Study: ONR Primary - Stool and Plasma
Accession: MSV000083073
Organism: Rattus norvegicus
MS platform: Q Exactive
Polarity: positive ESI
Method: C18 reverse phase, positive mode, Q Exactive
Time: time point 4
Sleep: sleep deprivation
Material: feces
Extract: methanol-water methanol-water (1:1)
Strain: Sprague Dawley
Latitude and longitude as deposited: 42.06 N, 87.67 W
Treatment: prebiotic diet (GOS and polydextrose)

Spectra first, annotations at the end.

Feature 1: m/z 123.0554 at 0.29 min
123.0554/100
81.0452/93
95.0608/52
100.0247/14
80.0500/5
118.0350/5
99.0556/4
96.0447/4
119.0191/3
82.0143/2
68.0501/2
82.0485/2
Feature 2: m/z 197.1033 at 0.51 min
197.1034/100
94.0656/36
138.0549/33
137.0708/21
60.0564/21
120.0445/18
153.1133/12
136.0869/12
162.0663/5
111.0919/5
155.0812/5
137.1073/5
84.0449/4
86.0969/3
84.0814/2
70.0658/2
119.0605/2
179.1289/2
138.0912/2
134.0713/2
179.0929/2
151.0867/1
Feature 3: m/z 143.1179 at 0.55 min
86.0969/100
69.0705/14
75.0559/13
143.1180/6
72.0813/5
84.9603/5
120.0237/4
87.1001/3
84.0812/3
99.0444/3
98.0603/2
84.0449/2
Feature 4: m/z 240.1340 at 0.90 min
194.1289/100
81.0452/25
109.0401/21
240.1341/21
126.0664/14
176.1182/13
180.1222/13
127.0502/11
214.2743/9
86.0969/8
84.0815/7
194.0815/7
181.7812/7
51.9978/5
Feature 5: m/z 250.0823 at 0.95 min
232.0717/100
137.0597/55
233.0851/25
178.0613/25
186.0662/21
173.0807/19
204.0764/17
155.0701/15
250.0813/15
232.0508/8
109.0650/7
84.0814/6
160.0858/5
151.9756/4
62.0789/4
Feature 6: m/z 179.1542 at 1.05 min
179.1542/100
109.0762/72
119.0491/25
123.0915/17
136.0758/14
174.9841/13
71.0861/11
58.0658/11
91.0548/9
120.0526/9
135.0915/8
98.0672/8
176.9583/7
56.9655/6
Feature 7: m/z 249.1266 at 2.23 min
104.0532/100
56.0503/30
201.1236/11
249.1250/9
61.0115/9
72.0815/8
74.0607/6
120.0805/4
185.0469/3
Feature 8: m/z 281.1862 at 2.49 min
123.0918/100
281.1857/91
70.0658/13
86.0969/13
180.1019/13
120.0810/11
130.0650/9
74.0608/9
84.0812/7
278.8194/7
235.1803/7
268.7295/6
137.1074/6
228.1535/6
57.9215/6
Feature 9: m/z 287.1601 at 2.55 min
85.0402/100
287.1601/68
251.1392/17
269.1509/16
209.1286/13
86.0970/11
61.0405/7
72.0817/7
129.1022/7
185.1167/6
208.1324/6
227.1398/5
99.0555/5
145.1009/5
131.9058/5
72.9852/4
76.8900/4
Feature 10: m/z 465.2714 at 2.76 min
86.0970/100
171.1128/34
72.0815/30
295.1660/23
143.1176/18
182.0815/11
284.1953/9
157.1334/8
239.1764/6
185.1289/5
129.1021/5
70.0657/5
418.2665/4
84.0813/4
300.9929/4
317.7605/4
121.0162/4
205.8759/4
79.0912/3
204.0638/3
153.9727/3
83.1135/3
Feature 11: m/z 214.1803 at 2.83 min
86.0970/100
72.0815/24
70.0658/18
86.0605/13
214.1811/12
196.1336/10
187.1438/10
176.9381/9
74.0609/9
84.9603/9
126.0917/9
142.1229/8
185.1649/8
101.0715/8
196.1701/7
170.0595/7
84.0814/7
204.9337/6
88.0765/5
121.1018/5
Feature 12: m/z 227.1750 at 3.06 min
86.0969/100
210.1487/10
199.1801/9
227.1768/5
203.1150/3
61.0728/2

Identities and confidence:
1 (123.0554): The ion is C6H7N2O+. Likely class: Azoles. Estimated probability 1.00.
Peak assignments: 80.0500 C5H6N+; 81.0452 C4H5N2+; 95.0608 C5H7N2+; 123.0554 C6H7N2O+ (precursor)
2 (197.1033): Best ion formula, uncertain: C8H13N4O2+. Estimated probability 0.75.
Peak assignments: 70.0658 C4H8N+; 84.0449 C4H6NO+; 84.0814 C5H10N+; 86.0969 C5H12N+; 94.0656 C6H8N+; 111.0919 C6H11N2+; 119.0605 C7H7N2+; 120.0445 C7H6NO+; 134.0713 C7H8N3+; 136.0869 C7H10N3+; 137.0708 C7H9N2O+; 138.0549 C7H8NO2+; 153.1133 C7H13N4+; 155.0812 C7H11N2O2+; 162.0663 C8H8N3O+; 179.0929 C8H11N4O+; 197.1034 C8H13N4O2+ (precursor)
3 (143.1179): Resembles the [M+H]+ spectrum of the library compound (CCCCNNC(C)=O, m/z 131.1179); the precursor differs by +C. Likely C7H14N2O, observed as [M+H]+. The link is tentative.
Peak assignments: 69.0705 C5H9+; 72.0813 C4H10N+; 75.0559 C2H7N2O+; 84.0449 C4H6NO+; 84.0812 C5H10N+; 86.0969 C5H12N+; 98.0603 C5H8NO+; 143.1180 C7H15N2O+ (precursor)
4 (240.1340): Ion C11H18N3O3+, likely [M+H]+ of C11H17N3O3; structure open. Likely class: Carboxylic acids and derivatives. Estimated probability 0.99.
Peak assignments: 81.0452 C4H5N2+; 84.0815 C5H10N+; 86.0969 C5H12N+; 109.0401 C5H5N2O+; 126.0664 C5H8N3O+; 127.0502 C5H7N2O2+; 176.1182 C10H14N3+; 194.0815 C10H12NO3+; 194.1289 C10H16N3O+; 240.1341 C11H18N3O3+ (precursor)
Candidates for C11H17N3O3 [M+H]+, with the chance of each: 0.22 CCC(C)C(NC(=O)Cc1cnc[nH]1)C(=O)O (in silico); 0.78 something else
5 (250.0823): The ion is C11H12N3O4+.
Peak assignments: 109.0650 C7H9O+; 137.0597 C8H9O2+; 155.0701 C8H11O3+; 178.0613 C8H8N3O2+; 186.0662 C10H8N3O+; 204.0764 C10H10N3O2+; 232.0717 C11H10N3O3+; 250.0813 C11H12N3O4+ (precursor)
6 (179.1542): The ion is C11H19N2+.
Peak assignments: 58.0658 C3H8N+; 71.0861 C5H11+; 91.0548 C7H7+; 109.0762 C6H9N2+; 123.0915 C7H11N2+; 135.0915 C8H11N2+; 179.1542 C11H19N2+ (precursor)
Candidates for C11H18N2 [M+H]+, with the chance of each: 0.09 4-N-pentan-2-ylbenzene-1,4-diamine, CCCC(C)Nc1ccc(N)cc1; 0.04 2-N-pentan-2-ylbenzene-1,2-diamine, CCCC(C)Nc1ccccc1N; 0.87 something else
7 (249.1266): C10H20N2O3S, seen as [M+H]+. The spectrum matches met-val, C(=O)(O)C(NC(=O)C(N)CCSC)C(C)C (MSI level 2). Belongs to Organic acids and derivatives > Carboxylic acids and derivatives.
Peak assignments: 56.0503 C3H6N+; 61.0115 C2H5S+; 72.0815 C4H10N+ valine immonium; 74.0607 C3H8NO+; 104.0532 C4H10NS+ (piece *C(N)CCSC); 120.0805 C8H10N+; 201.1236 C9H17N2O3+; 249.1250 C10H21N2O3S+ (precursor)
8 (281.1862): Best ion formula, uncertain: C15H25N2O3+. Another ion of the same compound would help confirm this.
Peak assignments: 70.0658 C4H8N+; 74.0608 C3H8NO+; 84.0812 C5H10N+; 86.0969 C5H12N+; 120.0810 C8H10N+; 123.0918 C7H11N2+; 130.0650 C9H8N+; 137.1074 C8H13N2+; 180.1019 C10H14NO2+; 235.1803 C14H23N2O+; 281.1857 C15H25N2O3+ (precursor)
9 (287.1601): Ion C13H23N2O5+, likely [M+H]+ of C13H22N2O5; structure open. Estimated probability 0.81.
Peak assignments: 72.0817 C4H10N+; 85.0402 C3H5N2O+; 86.0970 C5H12N+; 99.0555 C4H7N2O+; 129.1022 C6H13N2O+; 145.1009 C11H13+; 185.1167 C10H17O3+; 209.1286 C11H17N2O2+; 227.1398 C11H19N2O3+; 251.1392 C13H19N2O3+; 269.1509 C13H21N2O4+; 287.1601 C13H23N2O5+ (precursor)
Candidates for C13H22N2O5 [M+H]+, with the chance of each: 0.13 O=C(O)CCCCCCCC(C(=O)O)C1CNC(=O)N1 (in silico); 0.87 something else
10 (465.2714): Ion C23H37N4O6+, likely [M+H]+ of C23H36N4O6; structure open. Likely class: Polypeptides. Estimated probability 0.97.
Peak assignments: 70.0657 C4H8N+; 72.0815 C4H10N+; 84.0813 C5H10N+; 86.0970 C5H12N+; 129.1021 C6H13N2O+; 143.1176 C7H15N2O+; 157.1334 C8H17N2O+; 171.1128 C8H15N2O2+; 182.0815 C9H12NO3+; 185.1289 C9H17N2O2+; 239.1764 C13H23N2O2+; 295.1660 C15H23N2O4+
11 (214.1803): The ion is C12H24NO2+.
Peak assignments: 70.0658 C4H8N+; 72.0815 C4H10N+; 74.0609 C3H8NO+; 84.0814 C5H10N+; 86.0605 C4H8NO+; 86.0970 C5H12N+; 88.0765 C4H10NO+; 121.1018 C9H13+; 126.0917 C7H12NO+; 142.1229 C8H16NO+; 196.1701 C12H22NO+; 214.1811 C12H24NO2+ (precursor)
12 (227.1750): The ion is C12H23N2O2+. Estimated probability 0.99.
Peak assignments: 86.0969 C5H12N+; 199.1801 C11H23N2O+; 210.1487 C12H20NO2+; 227.1768 C12H23N2O2+ (precursor)
